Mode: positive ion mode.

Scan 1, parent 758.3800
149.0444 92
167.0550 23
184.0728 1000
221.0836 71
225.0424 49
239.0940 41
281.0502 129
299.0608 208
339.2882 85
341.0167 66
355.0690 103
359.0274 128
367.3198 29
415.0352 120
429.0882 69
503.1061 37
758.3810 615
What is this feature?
Unassigned. Retention time: 63.8 min.

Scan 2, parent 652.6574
95.0854 35 [C7H11+]
109.1010 29 [C8H13+]
266.2837 242 [C18H36N+]
284.2943 436 [C18H38NO+]
297.2785 21
302.3047 87 [C18H40NO2+]
368.3878 210 [C24H50NO+]
616.6376 73 [C42H82NO+ (2 H2O lost)]
634.6485 1000 [C42H84NO2+ (H2O lost)]
Best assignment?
C42H85NO3, seen as [M+H]+: Cer 42:0;O2. Retention time: 63.8 min.

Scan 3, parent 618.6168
250.2527 89 [C17H32N+]
252.2683 133 [C17H34N+]
264.2683 1000 [C18H34N+]
278.2841 91 [C19H36N+]
282.2788 215 [C18H36NO+]
354.3727 27
600.6086 25
618.6201 35 [C41H80NO2+ (precursor)]
Best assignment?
Fragments are those of a ceramide. Mass fits Cer 18:1;O2/23:0, C41H81NO3, as [M+H-H2O]+. Retention time: 64.3 min.

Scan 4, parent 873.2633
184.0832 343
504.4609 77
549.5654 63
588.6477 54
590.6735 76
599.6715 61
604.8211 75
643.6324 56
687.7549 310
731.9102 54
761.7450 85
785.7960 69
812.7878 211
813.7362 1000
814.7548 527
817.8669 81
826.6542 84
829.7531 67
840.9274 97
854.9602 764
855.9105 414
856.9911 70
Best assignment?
No annotation. Retention time: 64.5 min.

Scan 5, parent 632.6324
252.2681 135 [C17H34N+]
264.2681 1000 [C18H34N+]
282.2786 221 [C18H36NO+]
368.3880 27
632.6288 21 [C42H82NO2+ (precursor)]
What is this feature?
ceramide; Cer 18:1;O2/24:0; C42H83NO3; [M+H-H2O]+. Retention time: 65.2 min.

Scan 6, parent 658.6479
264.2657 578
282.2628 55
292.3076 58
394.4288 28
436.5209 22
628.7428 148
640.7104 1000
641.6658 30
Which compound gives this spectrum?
Head-group and chain ions give ceramide: Cer 18:1;O2/26:1, C44H85NO3, [M+H-H2O]+. Retention time: 65.3 min.

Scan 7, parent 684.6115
95.0854 147 [C7H11+]
97.1011 33
109.1010 140 [C8H13+]
123.1166 52 [C9H15+]
165.1634 27
183.1740 203 [C12H23O+]
211.2053 78 [C14H27O+]
359.0274 28
411.3462 59 [C25H47O4+]
439.3773 604 [C27H51O4+]
467.4088 1000 [C29H55O4+]
495.4401 63 [C31H59O4+]
553.6105 31
Best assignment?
Lipid: TG 38:0 (C41H78O6, [M+NH4]+). Only the total of carbons and double bonds is known. Retention time: 65.5 min.

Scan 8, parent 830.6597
95.0853 23
124.9996 28
184.0730 1000 [C5H15NO4P+]
185.0766 130
186.0773 36
690.6463 298
What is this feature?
Fragments are those of a phosphatidylcholine. Mass fits PC 39:1, C47H92NO8P, as [M+H]+. Retention time: 65.7 min.

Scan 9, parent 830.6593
95.0854 48 [C7H11+]
97.1011 25
109.1009 32
111.1168 23
123.1165 23
124.9996 29
184.0729 1000 [C5H15NO4P+]
185.0766 112
265.2517 31
308.2949 22
689.6428 480 [C45H85O4+]
Best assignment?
Composition C47H93NO8P+; not identified further. Retention time: 66.1 min.

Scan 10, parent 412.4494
282.3151 694 [C19H40N+]
283.3228 108
284.3309 318 [C19H42N+]
300.3254 1000 [C19H42NO+]
368.4240 42 [C25H54N+ (C2H4O lost)]
412.4506 853 [C27H58NO+ (precursor)]
Best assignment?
Likely formula C27H58NO ([M]+, ion C27H58NO+). Retention time: 66.1 min.

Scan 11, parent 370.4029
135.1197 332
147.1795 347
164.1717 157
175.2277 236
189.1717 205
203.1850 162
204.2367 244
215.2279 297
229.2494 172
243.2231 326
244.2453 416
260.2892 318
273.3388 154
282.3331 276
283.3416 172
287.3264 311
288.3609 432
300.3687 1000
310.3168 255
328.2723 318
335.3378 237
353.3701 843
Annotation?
Unknown. Retention time: 66.3 min.

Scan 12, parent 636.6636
95.0853 1000 [C7H11+]
96.0886 192
97.1010 524 [C7H13+]
98.1043 57
109.1009 759 [C8H13+]
110.1042 139
111.1166 307 [C8H15+]
112.1198 52
123.1165 433 [C9H15+]
124.1198 113
125.1318 94 [C9H17+]
137.1319 203 [C10H17+]
138.1350 48
151.1480 73 [C11H19+]
267.2673 154 [C18H35O+]
268.2733 87
268.2989 124 [C18H38N+]
295.2992 65 [C20H39O+]
324.3608 97 [C22H46N+]
352.3927 142 [C24H50N+]
368.3890 49 [C24H50NO+]
618.6490 193
Annotation?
Composition C42H86NO2+; not identified further. Retention time: 66.4 min.

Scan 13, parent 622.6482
95.0854 11
97.1009 11
109.1009 13 [C8H13+]
111.1167 9
123.1165 9
254.2836 12 [C17H36N+]
267.2674 201 [C18H35O+]
282.3145 34 [C19H40N+]
284.2944 8
295.2992 9
296.3296 13 [C20H42N+]
298.3097 38 [C19H40NO+]
300.3248 35 [C19H42NO+]
310.3098 13 [C20H40NO+]
312.3246 10
323.3298 175 [C22H43O+]
338.3764 16 [C23H48N+]
352.3929 12
354.3728 19 [C23H48NO+]
356.3878 32 [C23H50NO+]
604.6378 301 [C41H82NO+ (H2O lost)]
622.6473 1000 [C41H84NO2+ (precursor)]
Which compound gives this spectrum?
Likely formula C41H83NO2 ([M+H]+, ion C41H84NO2+). Retention time: 66.5 min.

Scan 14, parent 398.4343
282.3149 58 [C19H40N+]
300.3253 1000 [C19H42NO+ (C7H14 lost)]
310.3460 51 [C21H44N+ (C5H12O lost)]
328.3568 905 [C21H46NO+ (C5H10 lost)]
398.4346 184 [C26H56NO+ (precursor)]
Best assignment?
Composition C26H56NO+; not identified further. Retention time: 66.7 min.

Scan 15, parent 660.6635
252.2679 132 [C17H34N+]
264.2679 1000 [C18H34N+]
280.2992 42 [C19H38N+]
282.2785 195 [C18H36NO+]
292.2992 322 [C20H38N+]
310.3098 60 [C20H40NO+]
396.4190 25
What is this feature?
[M+H-H2O]+ of Cer 44:1;O2, C44H87NO3 (rule-based lipid annotation). Retention time: 66.7 min.

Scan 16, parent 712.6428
95.0854 243 [C7H11+]
97.1010 64 [C7H13+]
109.1010 221 [C8H13+]
111.1167 35
123.1165 99 [C9H15+]
137.1322 43 [C10H17+]
165.1632 30
183.1739 237 [C12H23O+]
211.2051 130 [C14H27O+]
239.2364 49 [C16H31O+]
257.2105 24
411.3458 23
439.3771 466 [C27H51O4+]
467.4087 800 [C29H55O4+]
495.4400 1000 [C31H59O4+]
523.4711 48 [C33H63O4+]
581.6414 49
Which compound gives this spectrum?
triacylglycerol; TG 40:0; C43H82O6; [M+NH4]+. Retention time: 66.9 min.

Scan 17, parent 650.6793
95.0854 15 [C7H11+]
97.1010 12
109.1010 17 [C8H13+]
267.2677 13 [C18H35O+]
268.2993 18 [C18H38N+]
282.3148 21 [C19H40N+]
295.2988 157 [C20H39O+]
308.3302 21 [C21H42N+]
322.3460 17 [C22H44N+]
323.3300 156 [C22H43O+]
324.3616 12
326.3408 93 [C21H44NO+]
328.3571 15 [C21H46NO+]
336.3613 12
338.3418 12
340.3568 55 [C22H46NO+]
351.3605 16 [C24H47O+]
354.3720 61 [C23H48NO+]
356.3875 14 [C23H50NO+]
368.3878 31 [C24H50NO+]
632.6699 323 [C43H86NO+ (H2O lost)]
650.6798 1000 [C43H88NO2+ (precursor)]
What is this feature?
Tentative composition C43H88NO2+. Retention time: 67.3 min.

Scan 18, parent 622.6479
95.0855 22
109.1010 21
267.2677 1000 [C18H35O+]
295.2991 53 [C20H39O+]
300.3256 37
323.3302 825 [C22H43O+]
356.3883 44 [C23H50NO+]
604.6369 51 [C41H82NO+ (H2O lost)]
622.6423 283 [C41H84NO2+ (precursor)]
Annotation?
Tentative composition C41H84NO2+. Retention time: 67.5 min.

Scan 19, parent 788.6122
184.0743 1000 [C12H10NO+]
185.0760 37
560.7643 21
603.6719 217
647.7869 33
727.8843 28
728.8026 39
729.7085 22
730.8658 33
745.4292 30
769.9171 184
770.8855 308
771.8502 74
Annotation?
Lipid: PC 36:1 (C44H86NO8P, [M+H]+). Retention time: 67.7 min.

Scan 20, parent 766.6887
95.0853 277 [C7H11+]
97.1009 116 [C7H13+]
109.1009 246 [C8H13+]
111.1166 81 [C8H15+]
121.1009 121 [C9H13+]
123.1165 152 [C9H15+]
135.1164 113 [C10H15+]
137.1321 89 [C10H17+]
183.1739 71 [C12H23O+]
184.0728 107
211.2050 181 [C14H27O+]
237.2206 85 [C16H29O+]
239.2360 69 [C16H31O+]
285.2413 130 [C17H33O3+]
467.4083 400 [C29H55O4+]
493.4237 381 [C31H57O4+]
495.4397 662 [C31H59O4+]
507.4391 75 [C32H59O4+]
521.4552 1000 [C33H61O4+]
523.4709 180 [C33H63O4+]
549.4863 296 [C35H65O4+]
577.5178 98 [C37H69O4+]
Identity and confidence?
Level 3: TG 44:1 | C47H88O6 | [M+NH4]+. Retention time: 68.3 min.

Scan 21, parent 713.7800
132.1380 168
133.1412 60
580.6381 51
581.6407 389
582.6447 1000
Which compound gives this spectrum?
Unknown. Retention time: 69.5 min.

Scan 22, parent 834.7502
95.0853 279 [C7H11+]
97.1010 154 [C7H13+]
109.1010 223 [C8H13+]
111.1166 98 [C8H15+]
121.1009 178 [C9H13+]
123.1165 180 [C9H15+]
135.1165 167 [C10H15+]
137.1323 104 [C10H17+]
149.1320 94 [C11H17+]
184.0727 322
237.2205 136 [C16H29O+]
251.2359 105 [C17H31O+]
265.2519 124 [C18H33O+]
535.4705 757 [C34H63O4+]
537.4855 142 [C34H65O4+]
547.4709 96 [C35H63O4+]
549.4864 605 [C35H65O4+]
561.4861 471 [C36H65O4+]
563.5016 1000 [C36H67O4+]
575.5018 423 [C37H67O4+]
577.5189 95 [C37H69O4+]
589.5173 250 [C38H69O4+]
Annotation?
triacylglycerol; TG 49:2; C52H96O6; [M+NH4]+. Retention time: 69.7 min.

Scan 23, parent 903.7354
95.0854 20 [C7H11+]
97.1009 7
109.1010 12 [C8H13+]
121.1012 10 [C9H13+]
123.1166 12 [C9H15+]
135.1168 8 [C10H15+]
149.1321 6
184.0727 6
263.2366 16 [C18H31O+]
265.2525 12 [C18H33O+]
303.2292 13 [C18H32NaO2+]
552.5065 7
574.4905 6
599.5029 82
601.5180 148
621.4838 125
623.4994 191
624.5030 11
625.5154 8
646.4870 16
647.4956 6
903.7383 1000 [C57H100NaO6+ (precursor)]
What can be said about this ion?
Likely formula C57H100O6 ([M+Na]+, ion C57H100NaO6+). Retention time: 69.7 min.

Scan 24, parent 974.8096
91.0541 460 [C7H7+]
93.0698 539 [C7H9+]
95.0854 768 [C7H11+]
105.0698 459 [C8H9+]
107.0854 469 [C8H11+]
109.1010 489 [C8H13+]
117.0698 341 [C9H9+]
119.0853 578 [C9H11+]
121.1010 643 [C9H13+]
131.0852 563 [C10H11+]
133.1009 401 [C10H13+]
135.1166 478 [C10H15+]
145.1009 417 [C11H13+]
159.1165 315 [C12H15+]
163.1477 280 [C12H19+]
173.1320 274 [C13H17+]
184.0730 355
201.1634 288 [C15H21+]
625.5182 324 [C41H69O4+]
627.5336 1000 [C41H71O4+]
651.5330 631 [C43H71O4+]
675.5328 491 [C45H71O4+]
Which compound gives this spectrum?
[M+NH4]+ of TG 60:9, C63H104O6 (rule-based lipid annotation). Retention time: 69.7 min.

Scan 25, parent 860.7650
95.0854 375 [C7H11+]
97.1010 165 [C7H13+]
109.1009 290 [C8H13+]
111.1166 118 [C8H15+]
121.1009 248 [C9H13+]
123.1164 223 [C9H15+]
135.1164 250 [C10H15+]
137.1321 139 [C10H17+]
149.1319 140 [C11H17+]
184.0728 295
237.2204 117 [C16H29O+]
251.2360 154 [C17H31O+]
265.2516 174 [C18H33O+]
339.2883 117 [C21H39O3+]
561.4861 1000 [C36H65O4+]
563.5016 614 [C36H67O4+]
573.4872 90 [C37H65O4+]
575.5013 860 [C37H67O4+]
587.5019 393 [C38H67O4+]
589.5171 768 [C38H69O4+]
601.5172 261 [C39H69O4+]
603.5326 115 [C39H71O4+]
Best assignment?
[M+NH4]+ of TG 51:3, C54H98O6 (rule-based lipid annotation). Retention time: 69.8 min.

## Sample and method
Source: Homo sapiens
MS platform: LTQ Orbitrap Velos
Study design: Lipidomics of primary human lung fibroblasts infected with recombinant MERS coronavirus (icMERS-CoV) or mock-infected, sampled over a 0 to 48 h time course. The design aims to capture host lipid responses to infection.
Sample metadata: material: primary lung fibroblasts; method: lipidomics LC-MS/MS, HSST3 column, positive mode; treatment: mock infection (control); time: 0 h
Data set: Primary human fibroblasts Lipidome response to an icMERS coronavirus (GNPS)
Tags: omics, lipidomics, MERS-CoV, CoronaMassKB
